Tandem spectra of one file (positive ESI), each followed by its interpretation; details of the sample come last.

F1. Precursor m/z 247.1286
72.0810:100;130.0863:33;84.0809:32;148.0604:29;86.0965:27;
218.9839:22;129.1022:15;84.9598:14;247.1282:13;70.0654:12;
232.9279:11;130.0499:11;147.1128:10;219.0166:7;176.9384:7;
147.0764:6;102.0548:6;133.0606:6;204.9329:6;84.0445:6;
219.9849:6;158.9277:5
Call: Likely formula C10H18N2O5 ([M+H]+, ion C10H19N2O5+). Eluted at 20 s.
Possible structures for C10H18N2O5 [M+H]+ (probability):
- 30% Val-Glu, CC(C)C(N)C(=O)NC(CCC(=O)O)C(=O)O
- 4% gamma-glutamylvaline, CC(C)C(NC(=O)CCC(N)C(=O)O)C(=O)O
- 66% not listed
Fragment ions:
- 70.0654 = C4H8N+
- 72.0810 = C4H10N+
- 84.0445 = C4H6NO+
- 84.0809 = C5H10N+
- 86.0965 = C5H12N+
- 102.0548 = C4H8NO2+
- 129.1022 = C6H13N2O+
- 130.0499 = C5H8NO3+
- 130.0863 = C6H12NO2+
- 133.0606 = C4H9N2O3+
- 147.0764 = C5H11N2O3+
- 147.1128 = C6H15N2O2+
- 148.0604 = C5H10NO4+ loss of C5H9NO
- 247.1282 = C10H19N2O5+ precursor

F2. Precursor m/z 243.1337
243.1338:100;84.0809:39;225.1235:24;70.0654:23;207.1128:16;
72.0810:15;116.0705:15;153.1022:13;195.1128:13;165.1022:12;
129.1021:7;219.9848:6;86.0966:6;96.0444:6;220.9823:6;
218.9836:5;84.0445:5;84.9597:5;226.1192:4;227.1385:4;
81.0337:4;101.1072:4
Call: Composition C11H19N2O4+; not identified further. Eluted at 22 s.
Fragment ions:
- 70.0654 = C4H8N+
- 72.0810 = C4H10N+
- 81.0337 = C5H5O+
- 84.0445 = C4H6NO+
- 84.0809 = C5H10N+
- 86.0966 = C5H12N+
- 96.0444 = C5H6NO+
- 101.1072 = C5H13N2+
- 116.0705 = C5H10NO2+
- 129.1021 = C6H13N2O+
- 153.1022 = C8H13N2O+ loss of C3H6O3
- 165.1022 = C9H13N2O+ loss of C2H6O3
- 195.1128 = C10H15N2O2+ loss of CH4O2
- 207.1128 = C11H15N2O2+ loss of 2 H2O
- 225.1235 = C11H17N2O3+ loss of H2O
- 243.1338 = C11H19N2O4+ precursor

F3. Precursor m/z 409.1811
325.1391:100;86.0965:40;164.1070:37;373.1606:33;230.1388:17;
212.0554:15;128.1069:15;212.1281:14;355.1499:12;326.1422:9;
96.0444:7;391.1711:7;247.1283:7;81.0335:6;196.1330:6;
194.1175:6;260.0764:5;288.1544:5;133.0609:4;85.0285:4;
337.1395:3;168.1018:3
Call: Likely formula C16H28N2O10 ([M+H]+, ion C16H29N2O10+). Class: Carboxylic acids and derivatives. Eluted at 23 s.
Possible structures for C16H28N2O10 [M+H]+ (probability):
- 24% N-(1-deoxyfructos-1-yl)-isoleucyl-aspartate, CCC(C)C(NCC1(O)OCC(O)C(O)C1O)C(=O)NC(CC(=O)O)C(=O)O
- 4% CC(C)CC(NCC(=O)C(O)C(O)C(O)CO)C(=O)NC(CC(=O)O)C(=O)O (in silico)
- 72% not listed
Fragment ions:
- 81.0335 = C5H5O+
- 86.0965 = C5H12N+
- 96.0444 = C5H6NO+
- 128.1069 = C7H14NO+
- 133.0609 = C4H9N2O3+
- 164.1070 = C10H14NO+
- 194.1175 = C11H16NO2+
- 196.1330 = C11H18NO2+
- 212.0554 = C9H10NO5+
- 212.1281 = C11H18NO3+
- 230.1388 = C11H20NO4+
- 247.1283 = C10H19N2O5+
- 260.0764 = C10H14NO7+
- 325.1391 = C15H21N2O6+ loss of CH8O4
- 355.1499 = C16H23N2O7+ loss of 3 H2O
- 373.1606 = C16H25N2O8+ loss of 2 H2O
- 391.1711 = C16H27N2O9+ loss of H2O

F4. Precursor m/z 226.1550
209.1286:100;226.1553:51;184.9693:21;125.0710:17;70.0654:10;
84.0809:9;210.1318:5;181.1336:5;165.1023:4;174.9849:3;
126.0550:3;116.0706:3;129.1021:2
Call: Likely formula C11H19N3O2 ([M+H]+, ion C11H20N3O2+). Eluted at 24 s.
Possible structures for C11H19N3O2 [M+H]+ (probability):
- 40% NCCCCC1NC(=O)C2CCCN2C1=O
- 60% not listed
Fragment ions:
- 70.0654 = C4H8N+
- 84.0809 = C5H10N+
- 125.0710 = C6H9N2O+
- 181.1336 = C10H17N2O+ loss of CH3NO
- 209.1286 = C11H17N2O2+ loss of NH3
- 226.1553 = C11H20N3O2+ precursor

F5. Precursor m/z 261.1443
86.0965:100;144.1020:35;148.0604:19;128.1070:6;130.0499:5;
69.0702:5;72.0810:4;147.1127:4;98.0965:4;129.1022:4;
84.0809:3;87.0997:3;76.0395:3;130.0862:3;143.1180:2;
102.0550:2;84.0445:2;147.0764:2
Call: [M+H]+ of C11H20N2O5. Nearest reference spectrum Leu-Glu, CC(C)CC(N)C(=O)NC(CCC(=O)O)C(=O)O; the fit is partial, so an isomer is as likely. Eluted at 25 s.
Fragment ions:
- 69.0702 = C5H9+
- 72.0810 = C4H10N+
- 84.0445 = C4H6NO+
- 84.0809 = C5H10N+
- 86.0965 = C5H12N+
- 102.0550 = C4H8NO2+
- 129.1022 = C6H13N2O+
- 130.0499 = C5H8NO3+
- 130.0862 = C6H12NO2+
- 143.1180 = C7H15N2O+
- 147.0764 = C5H11N2O3+
- 147.1127 = C6H15N2O2+
- 148.0604 = C5H10NO4+

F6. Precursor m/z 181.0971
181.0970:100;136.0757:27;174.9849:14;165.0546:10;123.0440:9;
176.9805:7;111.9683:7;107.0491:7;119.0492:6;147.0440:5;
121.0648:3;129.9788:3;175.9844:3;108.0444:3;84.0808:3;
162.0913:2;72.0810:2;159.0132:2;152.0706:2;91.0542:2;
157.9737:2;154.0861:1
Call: Composition C9H13N2O2+; not identified further. Eluted at 26 s.
Fragment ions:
- 72.0810 = C4H10N+
- 84.0808 = C5H10N+ loss of C4H3NO2
- 91.0542 = C7H7+ loss of C2H6N2O2
- 107.0491 = C7H7O+ loss of C2H6N2O
- 108.0444 = C6H6NO+ loss of C3H7NO
- 119.0492 = C8H7O+ loss of CH6N2O
- 121.0648 = C8H9O+ loss of CH4N2O
- 123.0440 = C7H7O2+ loss of C2H6N2
- 136.0757 = C8H10NO+ loss of CH3NO
- 152.0706 = C8H10NO2+ loss of CH3N
- 154.0861 = C8H12NO2+ loss of HCN
- 181.0970 = C9H13N2O2+ precursor

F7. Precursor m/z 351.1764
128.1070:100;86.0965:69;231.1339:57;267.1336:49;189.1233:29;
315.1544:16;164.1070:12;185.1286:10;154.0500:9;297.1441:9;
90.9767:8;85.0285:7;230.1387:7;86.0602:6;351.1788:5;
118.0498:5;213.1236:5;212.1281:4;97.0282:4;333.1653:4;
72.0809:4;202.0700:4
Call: Likely formula C14H26N2O8 ([M+H]+, ion C14H27N2O8+). Class: Carboxylic acids and derivatives. Eluted at 27 s.
Fragment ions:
- 85.0285 = C4H5O2+
- 86.0602 = C4H8NO+
- 86.0965 = C5H12N+
- 97.0282 = C5H5O2+
- 118.0498 = C4H8NO3+
- 128.1070 = C7H14NO+
- 154.0500 = C7H8NO3+
- 164.1070 = C10H14NO+
- 185.1286 = C9H17N2O2+
- 189.1233 = C8H17N2O3+
- 212.1281 = C11H18NO3+
- 213.1236 = C10H17N2O3+
- 230.1387 = C11H20NO4+
- 231.1339 = C10H19N2O4+
- 267.1336 = C13H19N2O4+ loss of CH8O4
- 297.1441 = C14H21N2O5+ loss of 3 H2O
- 315.1544 = C14H23N2O6+ loss of 2 H2O
- 333.1653 = C14H25N2O7+ loss of H2O
- 351.1788 = C14H27N2O8+ precursor

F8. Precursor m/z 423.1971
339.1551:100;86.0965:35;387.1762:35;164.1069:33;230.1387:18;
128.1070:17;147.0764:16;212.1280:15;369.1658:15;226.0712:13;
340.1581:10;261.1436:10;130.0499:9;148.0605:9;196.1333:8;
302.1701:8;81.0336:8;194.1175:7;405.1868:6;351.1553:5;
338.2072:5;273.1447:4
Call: Likely formula C17H30N2O10 ([M+H]+, ion C17H31N2O10+). Eluted at 27 s.
Possible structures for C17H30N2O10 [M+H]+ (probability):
- 14% N-Fructosyl isoleucylglutamate, CCC(C)C(NCC1(O)OCC(O)C(O)C1O)C(=O)NC(CCC(=O)O)C(=O)O
- 10% CC(C)CC(NCC(=O)C(O)C(O)C(O)CO)C(=O)NC(CCC(=O)O)C(=O)O (in silico)
- 76% not listed
Fragment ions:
- 81.0336 = C5H5O+
- 86.0965 = C5H12N+
- 128.1070 = C7H14NO+
- 130.0499 = C5H8NO3+
- 147.0764 = C5H11N2O3+
- 148.0605 = C5H10NO4+
- 164.1069 = C10H14NO+
- 194.1175 = C11H16NO2+
- 196.1333 = C11H18NO2+
- 212.1280 = C11H18NO3+
- 226.0712 = C10H12NO5+
- 230.1387 = C11H20NO4+
- 261.1436 = C11H21N2O5+
- 273.1447 = C12H21N2O5+
- 339.1551 = C16H23N2O6+ loss of CH8O4
- 351.1553 = C17H23N2O6+ loss of H8O4
- 369.1658 = C17H25N2O7+ loss of 3 H2O
- 387.1762 = C17H27N2O8+ loss of 2 H2O
- 405.1868 = C17H29N2O9+ loss of H2O

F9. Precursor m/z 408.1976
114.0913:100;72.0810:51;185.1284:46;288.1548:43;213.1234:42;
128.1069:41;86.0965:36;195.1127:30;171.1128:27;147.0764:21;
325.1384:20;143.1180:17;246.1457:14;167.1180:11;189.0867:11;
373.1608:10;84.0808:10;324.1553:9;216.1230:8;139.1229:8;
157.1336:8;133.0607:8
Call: Likely formula C16H29N3O9 ([M+H]+, ion C16H30N3O9+). Eluted at 28 s.
Fragment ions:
- 72.0810 = C4H10N+
- 84.0808 = C5H10N+
- 86.0965 = C5H12N+
- 114.0913 = C6H12NO+
- 128.1069 = C7H14NO+
- 133.0607 = C4H9N2O3+
- 139.1229 = C8H15N2+
- 143.1180 = C7H15N2O+
- 147.0764 = C5H11N2O3+
- 157.1336 = C8H17N2O+
- 167.1180 = C9H15N2O+
- 171.1128 = C8H15N2O2+
- 185.1284 = C9H17N2O2+
- 189.0867 = C7H13N2O4+
- 195.1127 = C10H15N2O2+
- 213.1234 = C10H17N2O3+
- 216.1230 = C10H18NO4+
- 246.1457 = C10H20N3O4+
- 288.1548 = C12H22N3O5+
- 324.1553 = C15H22N3O5+ loss of CH8O4
- 325.1384 = C15H21N2O6+ loss of CH9NO3
- 373.1608 = C16H25N2O8+ loss of H2O + NH3

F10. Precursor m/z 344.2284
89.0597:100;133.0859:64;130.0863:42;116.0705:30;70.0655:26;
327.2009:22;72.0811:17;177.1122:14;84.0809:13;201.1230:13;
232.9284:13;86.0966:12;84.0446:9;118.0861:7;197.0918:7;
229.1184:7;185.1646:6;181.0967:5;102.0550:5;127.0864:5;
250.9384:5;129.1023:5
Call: Composition C14H34NO8+; not identified further. Class: Organooxygen compounds. Eluted at 29 s.
Fragment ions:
- 89.0597 = C4H9O2+
- 133.0859 = C6H13O3+
- 177.1122 = C8H17O4+
- 327.2009 = C14H31O8+ loss of NH3

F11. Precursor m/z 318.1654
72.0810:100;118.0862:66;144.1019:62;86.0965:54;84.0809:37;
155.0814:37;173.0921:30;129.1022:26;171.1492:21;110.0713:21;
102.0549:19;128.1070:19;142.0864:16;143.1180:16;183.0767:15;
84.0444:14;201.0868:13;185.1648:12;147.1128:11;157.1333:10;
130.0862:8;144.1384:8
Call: Likely formula C13H23N3O6 ([M+H]+, ion C13H24N3O6+). Eluted at 30 s.
Possible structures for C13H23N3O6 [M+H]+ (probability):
- 8% Glu-Ala-Val, CC(NC(=O)C(N)CCC(=O)O)C(=O)NC(C(=O)O)C(C)C
- 5% Val-Ala-Glu, CC(NC(=O)C(N)C(C)C)C(=O)NC(CCC(=O)O)C(=O)O
- 87% not listed
Fragment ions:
- 72.0810 = C4H10N+
- 84.0444 = C4H6NO+
- 84.0809 = C5H10N+
- 86.0965 = C5H12N+
- 102.0549 = C4H8NO2+
- 110.0713 = C5H8N3+
- 118.0862 = C5H12NO2+
- 128.1070 = C7H14NO+
- 129.1022 = C6H13N2O+
- 130.0862 = C6H12NO2+
- 142.0864 = C7H12NO2+
- 143.1180 = C7H15N2O+
- 144.1019 = C7H14NO2+
- 144.1384 = C8H18NO+
- 147.1128 = C6H15N2O2+
- 155.0814 = C7H11N2O2+
- 157.1333 = C8H17N2O+
- 171.1492 = C9H19N2O+
- 173.0921 = C7H13N2O3+
- 183.0767 = C8H11N2O3+
- 185.1648 = C10H21N2O+
- 201.0868 = C8H13N2O4+

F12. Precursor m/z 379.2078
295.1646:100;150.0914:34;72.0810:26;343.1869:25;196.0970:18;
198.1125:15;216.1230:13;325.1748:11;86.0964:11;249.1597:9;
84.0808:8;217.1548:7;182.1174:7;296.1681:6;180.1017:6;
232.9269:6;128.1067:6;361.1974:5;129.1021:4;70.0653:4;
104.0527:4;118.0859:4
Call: Likely formula C16H30N2O8 ([M+H]+, ion C16H31N2O8+). Eluted at 32 s.
Possible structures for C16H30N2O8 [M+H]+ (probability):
- 12% CC(C)C(NC(=O)C(NCC(=O)C(O)C(O)C(O)CO)C(C)C)C(=O)O (in silico)
- 4% CC(C)C(NC(=O)C(NCC1(O)OC(CO)C(O)C1O)C(C)C)C(=O)O (in silico)
- 84% not listed
Fragment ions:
- 72.0810 = C4H10N+
- 84.0808 = C5H10N+
- 86.0964 = C5H12N+
- 128.1067 = C7H14NO+
- 129.1021 = C6H13N2O+
- 150.0914 = C9H12NO+
- 180.1017 = C10H14NO2+
- 182.1174 = C10H16NO2+
- 196.0970 = C10H14NO3+
- 198.1125 = C10H16NO3+
- 216.1230 = C10H18NO4+
- 217.1548 = C10H21N2O3+
- 249.1597 = C14H21N2O2+
- 295.1646 = C15H23N2O4+ loss of CH8O4
- 325.1748 = C16H25N2O5+ loss of 3 H2O
- 343.1869 = C16H27N2O6+ loss of 2 H2O
- 361.1974 = C16H29N2O7+ loss of H2O

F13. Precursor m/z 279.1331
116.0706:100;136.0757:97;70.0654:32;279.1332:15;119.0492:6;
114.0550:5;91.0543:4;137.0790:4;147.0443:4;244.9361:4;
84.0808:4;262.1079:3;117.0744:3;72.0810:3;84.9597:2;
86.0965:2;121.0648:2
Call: C14H18N2O4, seen as [M+H]+. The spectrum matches tyrosyl-proline, NC(Cc1ccc(O)cc1)C(=O)N1CCCC1C(=O)O (MSI level 2). Eluted at 35 s.
Fragment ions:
- 70.0654 = C4H8N+ pyrrolinium (proline/pyrrolidine immonium)
- 72.0810 = C4H10N+
- 84.0808 = C5H10N+
- 86.0965 = C5H12N+
- 91.0543 = C7H7+ benzyl/tropylium
- 114.0550 = C5H8NO2+ (*N1CCCC1C(=O)O)
- 116.0706 = C5H10NO2+ (*N1CCCC1C(=O)O)
- 119.0492 = C8H7O+
- 121.0648 = C8H9O+
- 136.0757 = C8H10NO+ tyrosine immonium
- 147.0443 = C9H7O2+
- 262.1079 = C14H16NO4+ loss of NH3
- 279.1332 = C14H19N2O4+ precursor

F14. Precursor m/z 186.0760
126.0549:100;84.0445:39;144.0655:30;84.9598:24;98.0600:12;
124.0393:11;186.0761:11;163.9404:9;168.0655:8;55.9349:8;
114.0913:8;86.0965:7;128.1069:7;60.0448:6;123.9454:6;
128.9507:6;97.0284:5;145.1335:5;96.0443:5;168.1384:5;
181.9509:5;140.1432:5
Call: Composition C8H12NO4+; not identified further. Eluted at 37 s.
Possible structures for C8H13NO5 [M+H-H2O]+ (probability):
- 17% CC(=O)NC1C2OCC(O2)C(O)C1O
- 83% not listed
Fragment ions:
- 60.0448 = C2H6NO+
- 84.0445 = C4H6NO+
- 86.0965 = C5H12N+ loss of C3O4
- 96.0443 = C5H6NO+ loss of C3H6O3
- 97.0284 = C5H5O2+ loss of C3H7NO2
- 98.0600 = C5H8NO+ loss of C3H4O3
- 114.0913 = C6H12NO+ loss of C2O3
- 124.0393 = C6H6NO2+ loss of C2H6O2
- 126.0549 = C6H8NO2+ loss of C2H4O2
- 144.0655 = C6H10NO3+ loss of C2H2O
- 168.0655 = C8H10NO3+ loss of H2O
- 186.0761 = C8H12NO4+ precursor

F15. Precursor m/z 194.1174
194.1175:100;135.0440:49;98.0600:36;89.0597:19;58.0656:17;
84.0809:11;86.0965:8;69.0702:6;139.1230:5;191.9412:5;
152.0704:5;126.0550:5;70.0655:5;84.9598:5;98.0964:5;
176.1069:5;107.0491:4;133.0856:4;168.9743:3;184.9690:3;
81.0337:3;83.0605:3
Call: Composition C11H16NO2+; not identified further. Eluted at 38 s.
Possible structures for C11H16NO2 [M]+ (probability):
- 6% C[N+](C)(C)CC(=O)c1ccc(O)cc1 (in silico)
- 4% (4-carboxyphenyl)methyl-trimethylazanium, C[N+](C)(C)Cc1ccc(C(=O)O)cc1
- 90% not listed
Fragment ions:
- 58.0656 = C3H8N+
- 69.0702 = C5H9+
- 70.0655 = C4H8N+
- 81.0337 = C5H5O+
- 84.0809 = C5H10N+
- 86.0965 = C5H12N+
- 98.0600 = C5H8NO+ loss of C6H8O
- 98.0964 = C6H12N+ loss of C5H4O2
- 107.0491 = C7H7O+ loss of C4H9NO
- 126.0550 = C6H8NO2+ loss of C5H8
- 135.0440 = C8H7O2+ loss of C3H9N
- 152.0704 = C8H10NO2+ loss of C3H6
- 176.1069 = C11H14NO+ loss of H2O
- 194.1175 = C11H16NO2+ precursor

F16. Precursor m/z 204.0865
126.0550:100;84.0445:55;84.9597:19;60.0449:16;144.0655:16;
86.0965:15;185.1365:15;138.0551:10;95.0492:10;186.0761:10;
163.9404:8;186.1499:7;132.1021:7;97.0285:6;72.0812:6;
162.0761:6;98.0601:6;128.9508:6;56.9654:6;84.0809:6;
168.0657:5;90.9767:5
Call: Composition C8H14NO5+; not identified further. Eluted at 47 s.
Fragment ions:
- 60.0449 = C2H6NO+
- 72.0812 = C4H10N+
- 84.0445 = C4H6NO+
- 84.0809 = C5H10N+
- 86.0965 = C5H12N+
- 95.0492 = C6H7O+
- 97.0285 = C5H5O2+
- 98.0601 = C5H8NO+
- 126.0550 = C6H8NO2+ loss of C2H6O3
- 132.1021 = C6H14NO2+ loss of C2O3
- 138.0551 = C7H8NO2+ loss of CH6O3
- 144.0655 = C6H10NO3+ loss of C2H4O2
- 162.0761 = C6H12NO4+ loss of C2H2O
- 168.0657 = C8H10NO3+ loss of 2 H2O
- 186.0761 = C8H12NO4+ loss of H2O

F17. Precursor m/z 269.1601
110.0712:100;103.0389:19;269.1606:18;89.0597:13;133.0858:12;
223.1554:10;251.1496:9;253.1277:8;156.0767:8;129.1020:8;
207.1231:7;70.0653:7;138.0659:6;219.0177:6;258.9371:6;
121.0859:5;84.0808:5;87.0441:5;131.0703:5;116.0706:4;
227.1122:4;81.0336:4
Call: Formula C12H20N4O3, ion [M+H]+. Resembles Histidinyl-Isoleucine (CCC(C)C(NC(=O)C(N)Cc1cnc[nH]1)C(=O)O) but not peak for peak; possibly an isomer. Alternative with the same formula: Histidinyl-Leucine (CC(C)CC(NC(=O)C(N)Cc1c[nH]cn1)C(=O)O). Eluted at 50 s.
Fragment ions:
- 70.0653 = C4H8N+
- 84.0808 = C5H10N+
- 103.0389 = C4H7O3+
- 110.0712 = C5H8N3+
- 138.0659 = C6H8N3O+
- 156.0767 = C6H10N3O2+
- 223.1554 = C11H19N4O+ loss of CH2O2
- 251.1496 = C12H19N4O2+ loss of H2O
- 269.1606 = C12H21N4O3+ precursor

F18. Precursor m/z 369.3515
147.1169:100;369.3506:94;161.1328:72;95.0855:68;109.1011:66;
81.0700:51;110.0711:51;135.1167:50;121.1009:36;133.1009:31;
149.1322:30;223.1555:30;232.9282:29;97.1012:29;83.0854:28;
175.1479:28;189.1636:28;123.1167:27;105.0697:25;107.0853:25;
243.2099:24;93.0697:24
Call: Formula only (level 4): ion C27H45+; adduct uncertain. Eluted at 51 s.
Fragment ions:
- 81.0700 = C6H9+
- 83.0854 = C6H11+
- 93.0697 = C7H9+
- 95.0855 = C7H11+
- 97.1012 = C7H13+
- 105.0697 = C8H9+
- 107.0853 = C8H11+
- 109.1011 = C8H13+
- 121.1009 = C9H13+
- 123.1167 = C9H15+
- 133.1009 = C10H13+
- 135.1167 = C10H15+
- 147.1169 = C11H15+
- 149.1322 = C11H17+
- 161.1328 = C12H17+
- 175.1479 = C13H19+
- 189.1636 = C14H21+
- 243.2099 = C18H27+
- 369.3506 = C27H45+ precursor

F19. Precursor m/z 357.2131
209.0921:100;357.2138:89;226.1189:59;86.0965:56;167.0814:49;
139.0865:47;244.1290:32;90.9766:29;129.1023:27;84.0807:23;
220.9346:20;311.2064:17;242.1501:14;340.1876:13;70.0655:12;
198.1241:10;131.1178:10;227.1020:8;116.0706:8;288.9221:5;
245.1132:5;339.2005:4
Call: Composition C16H29N4O5+; not identified further. Eluted at 51 s.
Fragment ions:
- 70.0655 = C4H8N+
- 84.0807 = C5H10N+
- 86.0965 = C5H12N+
- 116.0706 = C5H10NO2+
- 129.1023 = C6H13N2O+
- 131.1178 = C6H15N2O+
- 139.0865 = C7H11N2O+
- 167.0814 = C8H11N2O2+
- 198.1241 = C9H16N3O2+
- 209.0921 = C10H13N2O3+
- 226.1189 = C10H16N3O3+
- 227.1020 = C10H15N2O4+
- 242.1501 = C11H20N3O3+
- 244.1290 = C10H18N3O4+
- 245.1132 = C10H17N2O5+
- 311.2064 = C15H27N4O3+ loss of CH2O2
- 340.1876 = C16H26N3O5+ loss of NH3
- 357.2138 = C16H29N4O5+ precursor

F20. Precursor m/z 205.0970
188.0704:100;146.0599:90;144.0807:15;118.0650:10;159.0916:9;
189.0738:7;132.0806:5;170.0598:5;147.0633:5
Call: Putatively Tryptophan (C11H12N2O2, [M+H]+): NC(Cc1c[nH]c2ccccc12)C(=O)O The spectrum does not separate it from O=C(O)CNCc1c[nH]c2ccccc12. Eluted at 57 s.
Fragment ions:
- 118.0650 = C8H8N+ loss of C3H5NO2
- 132.0806 = C9H10N+ loss of C2H3NO2
- 144.0807 = C10H10N+ loss of CH3NO2
- 146.0599 = C9H8NO+ loss of C2H5NO
- 159.0916 = C10H11N2+ loss of CH2O2
- 170.0598 = C11H8NO+ loss of H2O + NH3
- 188.0704 = C11H10NO2+ loss of NH3

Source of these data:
MS platform: Q Exactive
Study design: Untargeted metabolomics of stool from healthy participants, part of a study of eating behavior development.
Run type: blank
Method: C18 RP-UHPLC, Q Exactive, positive mode
Title: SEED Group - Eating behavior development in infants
Tags: Metabolomics
Accession: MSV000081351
